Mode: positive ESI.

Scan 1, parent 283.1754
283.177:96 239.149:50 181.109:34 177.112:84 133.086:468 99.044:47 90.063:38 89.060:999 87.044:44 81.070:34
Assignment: C12H26O7, [M+H]+: Hexaethylene glycol or an isomer (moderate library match). OCCOCCOCCOCCOCCOCCO. Class: Organic oxygen compounds / Organooxygen compounds. Eluted at 1.8 min.
Peaks:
- 87.044 C4H7O2+
- 89.060 C4H9O2+
- 133.086 C6H13O3+
- 177.112 C8H17O4+
- 239.149 C10H23O6+ loss of C2H4O
- 283.177 C12H27O7+ (precursor)

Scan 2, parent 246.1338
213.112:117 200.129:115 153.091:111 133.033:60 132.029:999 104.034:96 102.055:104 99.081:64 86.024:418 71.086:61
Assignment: Ion C11H20NO5+, likely [M+H]+ of C11H19NO5; structure open. Class: Carboxylic acids and derivatives. Eluted at 2.0 min.
Peaks:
- 71.086 C5H11+
- 86.024 C3H4NO2+
- 99.081 C6H11O+
- 102.055 C4H8NO2+
- 104.034 C3H6NO3+
- 132.029 C4H6NO4+
- 153.091 C9H13O2+ loss of C2H7NO3
- 200.129 C10H18NO3+ loss of CH2O2
Ranked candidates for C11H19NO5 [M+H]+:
- CCCCCC(=O)CC(NCC(=O)O)C(=O)O (in silico): 21%
- other: 79%

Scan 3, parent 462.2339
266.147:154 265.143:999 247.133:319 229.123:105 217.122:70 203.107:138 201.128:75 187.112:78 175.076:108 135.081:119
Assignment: Ion C21H36NO10+, likely [M+NH4]+ of C21H32O10; structure open. Class: Prenol lipids. Eluted at 1.8 min.
Peaks:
- 135.081 C9H11O+
- 175.076 C11H11O2+
- 187.112 C13H15O+
- 201.128 C14H17O+
- 203.107 C13H15O2+
- 217.122 C14H17O2+
- 229.123 C15H17O2+
- 247.133 C15H19O3+
- 265.143 C15H21O4+
Ranked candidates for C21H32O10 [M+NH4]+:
- dihydrophaseic acid 4-O-glucoside, CC(C=CC1(O)C2(C)COC1(C)CC(OC1OC(CO)C(O)C(O)C1O)C2)=CC(=O)O: 27%
- CC1C2(OC3OC(CO)C(O)C(O)C3O)CC34CC(=O)OC3(CC(O)C4C)C1(C)CO2: 5%
- other: 68%

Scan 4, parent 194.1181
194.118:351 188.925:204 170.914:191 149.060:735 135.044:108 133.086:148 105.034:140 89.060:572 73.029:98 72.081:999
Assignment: Ion C11H16NO2+, likely [M+H]+ of C11H15NO2; structure open. Class: Benzene and substituted derivatives. Eluted at 1.8 min.
Peaks:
- 72.081 C4H10N+
- 73.029 C3H5O2+
- 105.034 C7H5O+ loss of C4H11NO
- 135.044 C8H7O2+ loss of C3H9N
- 149.060 C9H9O2+ loss of C2H7N
- 194.118 C11H16NO2+ (precursor)
Ranked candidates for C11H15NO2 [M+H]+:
- 2-(Dimethylamino)ethyl benzoate, CN(C)CCOC(=O)c1ccccc1: 40%
- other: 60%

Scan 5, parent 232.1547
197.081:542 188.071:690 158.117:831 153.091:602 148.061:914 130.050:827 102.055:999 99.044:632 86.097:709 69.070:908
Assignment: Ion formula C11H22NO4+; adduct and structure open. Class: Carboxylic acids and derivatives. Eluted at 1.7 min.
Peaks:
- 69.070 C5H9+
- 86.097 C5H12N+
- 99.044 C5H7O2+
- 102.055 C4H8NO2+
- 130.050 C5H8NO3+
- 148.061 C5H10NO4+ loss of C6H12
- 153.091 C9H13O2+ loss of C2H9NO2
- 158.117 C8H16NO2+ loss of C3H6O2

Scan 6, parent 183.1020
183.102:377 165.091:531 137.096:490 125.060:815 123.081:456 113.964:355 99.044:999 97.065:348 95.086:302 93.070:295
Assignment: Ion formula C10H15O3+; adduct and structure open. Eluted at 1.7 min.
Peaks:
- 93.070 C7H9+ loss of C3H6O3
- 95.086 C7H11+ loss of C3H4O3
- 97.065 C6H9O+ loss of C4H6O2
- 99.044 C5H7O2+ loss of C5H8O
- 123.081 C8H11O+ loss of C2H4O2
- 125.060 C7H9O2+ loss of C3H6O
- 137.096 C9H13O+ loss of CH2O2
- 165.091 C10H13O2+ loss of H2O
- 183.102 C10H15O3+ (precursor)

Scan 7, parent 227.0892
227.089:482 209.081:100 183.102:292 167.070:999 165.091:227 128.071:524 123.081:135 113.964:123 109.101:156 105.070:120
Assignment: Ion C9H16NaO5+, likely [M+Na]+ of C9H16O5; structure open. This ion alone may not settle the call. Eluted at 1.7 min.
Peaks:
- 105.070 C8H9+
- 109.101 C8H13+
- 123.081 C8H11O+
- 167.070 C9H11O3+ loss of H5NaO2
- 227.089 C9H16NaO5+ (precursor)

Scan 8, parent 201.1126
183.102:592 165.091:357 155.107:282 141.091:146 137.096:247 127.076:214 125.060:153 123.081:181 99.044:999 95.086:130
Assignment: Ion formula C10H17O4+; adduct and structure open. Eluted at 1.8 min.
Peaks:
- 95.086 C7H11+
- 99.044 C5H7O2+
- 123.081 C8H11O+ loss of C2H6O3
- 125.060 C7H9O2+ loss of C3H8O2
- 127.076 C7H11O2+ loss of C3H6O2
- 137.096 C9H13O+ loss of CH2O2 + H2O
- 141.091 C8H13O2+ loss of C2H4O2
- 155.107 C9H15O2+ loss of CH2O2
- 165.091 C10H13O2+ loss of 2 H2O
- 183.102 C10H15O3+ loss of H2O

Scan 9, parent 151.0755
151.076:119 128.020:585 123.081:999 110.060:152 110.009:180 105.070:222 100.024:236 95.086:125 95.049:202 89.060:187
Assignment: Ion formula C9H11O2+; adduct and structure open. Eluted at 1.7 min.
Peaks:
- 95.049 C6H7O+ loss of C3H4O
- 95.086 C7H11+ loss of C2O2
- 105.070 C8H9+ loss of CH2O2
- 123.081 C8H11O+ loss of CO
- 151.076 C9H11O2+ (precursor)

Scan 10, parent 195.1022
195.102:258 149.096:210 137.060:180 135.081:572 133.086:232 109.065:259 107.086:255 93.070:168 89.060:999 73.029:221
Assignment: Ion C11H15O3+, likely [M+H]+ of C11H14O3; structure open. Eluted at 2.0 min.
Peaks:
- 73.029 C3H5O2+
- 93.070 C7H9+
- 107.086 C8H11+ loss of C3H4O3
- 109.065 C7H9O+ loss of C4H6O2
- 135.081 C9H11O+ loss of C2H4O2
- 137.060 C8H9O2+ loss of C3H6O
- 149.096 C10H13O+ loss of CH2O2
- 195.102 C11H15O3+ (precursor)

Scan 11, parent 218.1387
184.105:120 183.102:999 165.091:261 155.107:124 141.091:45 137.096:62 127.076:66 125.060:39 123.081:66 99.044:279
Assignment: Ion C10H20NO4+, likely [M+NH4]+ of C10H16O4; structure open. Eluted at 1.7 min.
Peaks:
- 99.044 C5H7O2+
- 123.081 C8H11O+ loss of C2H9NO3
- 127.076 C7H11O2+ loss of C3H9NO2
- 137.096 C9H13O+ loss of CH7NO3
- 141.091 C8H13O2+ loss of C2H7NO2
- 155.107 C9H15O2+ loss of CH5NO2
- 165.091 C10H13O2+ loss of 2 H2O + NH3
- 183.102 C10H15O3+ loss of H2O + NH3
Ranked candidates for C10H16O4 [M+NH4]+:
- 6,9-dioxo-decanoic acid, CC(=O)CCC(=O)CCCCC(=O)O: 18%
- other: 82%

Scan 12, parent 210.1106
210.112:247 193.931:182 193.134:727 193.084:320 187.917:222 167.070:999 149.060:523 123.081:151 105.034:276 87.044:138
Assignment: Ion formula C11H16NO3+; adduct and structure open. Eluted at 1.8 min.
Peaks:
- 87.044 C4H7O2+
- 105.034 C7H5O+
- 123.081 C8H11O+ loss of C3H5NO2
- 149.060 C9H9O2+ loss of C2H7NO
- 167.070 C9H11O3+ loss of C2H5N
- 210.112 C11H16NO3+ (precursor)

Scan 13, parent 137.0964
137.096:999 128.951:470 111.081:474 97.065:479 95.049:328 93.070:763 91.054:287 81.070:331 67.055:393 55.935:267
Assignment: Ion formula C9H13O+; adduct and structure open. Eluted at 1.8 min.
Peaks:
- 67.055 C5H7+ loss of C4H6O
- 81.070 C6H9+ loss of C3H4O
- 91.054 C7H7+ loss of C2H6O
- 93.070 C7H9+ loss of C2H4O
- 95.049 C6H7O+ loss of C3H6
- 97.065 C6H9O+ loss of C3H4
- 111.081 C7H11O+ loss of C2H2
- 137.096 C9H13O+ (precursor)

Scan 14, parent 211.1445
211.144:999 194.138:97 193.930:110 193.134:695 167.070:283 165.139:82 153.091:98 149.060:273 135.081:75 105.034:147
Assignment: Ion formula C11H19N2O2+; adduct and structure open. Eluted at 1.9 min.
Peaks:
- 105.034 C7H5O+
- 135.081 C9H11O+ loss of C2H8N2O
- 153.091 C9H13O2+ loss of C2H6N2
- 165.139 C10H17N2+ loss of CH2O2
- 193.134 C11H17N2O+ loss of H2O
- 211.144 C11H19N2O2+ (precursor)

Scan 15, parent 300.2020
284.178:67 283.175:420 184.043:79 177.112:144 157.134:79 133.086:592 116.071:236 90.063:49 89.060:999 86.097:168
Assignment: Ion formula C12H30NO7+; adduct and structure open. Class: Organooxygen compounds. Eluted at 1.9 min.
Peaks:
- 89.060 C4H9O2+
- 133.086 C6H13O3+
- 283.175 C12H27O7+ loss of NH3

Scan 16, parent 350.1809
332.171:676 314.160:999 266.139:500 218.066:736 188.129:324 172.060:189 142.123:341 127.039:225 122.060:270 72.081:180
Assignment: Ion C15H28NO8+, likely [M+H]+ of C15H27NO8; structure open. Eluted at 1.9 min.
Peaks:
- 72.081 C4H10N+
- 122.060 C7H8NO+
- 127.039 C6H7O3+
- 142.123 C8H16NO+
- 172.060 C7H10NO4+
- 188.129 C9H18NO3+
- 218.066 C8H12NO6+
- 266.139 C14H20NO4+ loss of CH8O4
- 314.160 C15H24NO6+ loss of 2 H2O
- 332.171 C15H26NO7+ loss of H2O

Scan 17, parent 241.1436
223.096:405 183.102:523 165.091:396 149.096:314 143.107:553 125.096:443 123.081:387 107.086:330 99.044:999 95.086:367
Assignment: Formula C13H20O4 ([M+H]+), rings plus double bonds: 4. No structure assigned. Eluted at 1.9 min.
Peaks:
- 95.086 C7H11+
- 99.044 C5H7O2+
- 107.086 C8H11+
- 123.081 C8H11O+
- 125.096 C8H13O+
- 143.107 C8H15O2+ loss of C5H6O2
- 149.096 C10H13O+ loss of C3H8O3
- 165.091 C10H13O2+ loss of C3H8O2
- 183.102 C10H15O3+ loss of C3H6O

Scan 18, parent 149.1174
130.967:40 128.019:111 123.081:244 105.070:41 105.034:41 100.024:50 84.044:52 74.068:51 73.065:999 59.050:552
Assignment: Ion C7H17O3+, likely [M+H]+ of C7H16O3; structure open. Class: Organooxygen compounds. Eluted at 1.7 min.
Peaks:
- 59.050 C3H7O+ loss of C4H10O2
- 73.065 C4H9O+ loss of C3H8O2

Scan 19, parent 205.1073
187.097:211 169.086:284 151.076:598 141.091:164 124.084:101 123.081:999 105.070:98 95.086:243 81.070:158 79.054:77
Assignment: Level 3: related to the [M+H]+ ion of Hydroxysebacic acid, O=C(O)CCCCCCC(O)CC(=O)O, with -CH2 (-14.0157 Da). 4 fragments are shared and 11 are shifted. So [M+H]+ of C9H16O5. The formula is firmer than the structure. Eluted at 1.7 min.
Peaks:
- 79.054 C6H7+
- 81.070 C6H9+
- 95.086 C7H11+
- 105.070 C8H9+
- 123.081 C8H11O+ loss of CH6O4
- 141.091 C8H13O2+ loss of CH2O2 + H2O
- 151.076 C9H11O2+ loss of 3 H2O
- 169.086 C9H13O3+ loss of 2 H2O
- 187.097 C9H15O4+ loss of H2O

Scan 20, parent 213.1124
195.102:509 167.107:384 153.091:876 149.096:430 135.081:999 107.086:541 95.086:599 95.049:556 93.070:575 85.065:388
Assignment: The ion is best explained as C11H17O4+. Eluted at 2.0 min.
Peaks:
- 85.065 C5H9O+
- 93.070 C7H9+
- 95.049 C6H7O+
- 95.086 C7H11+
- 107.086 C8H11+
- 135.081 C9H11O+ loss of C2H6O3
- 149.096 C10H13O+ loss of CH2O2 + H2O
- 153.091 C9H13O2+ loss of C2H4O2
- 167.107 C10H15O2+ loss of CH2O2
- 195.102 C11H15O3+ loss of H2O

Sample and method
Organism: Homo sapiens
Instrument: Q Exactive
Study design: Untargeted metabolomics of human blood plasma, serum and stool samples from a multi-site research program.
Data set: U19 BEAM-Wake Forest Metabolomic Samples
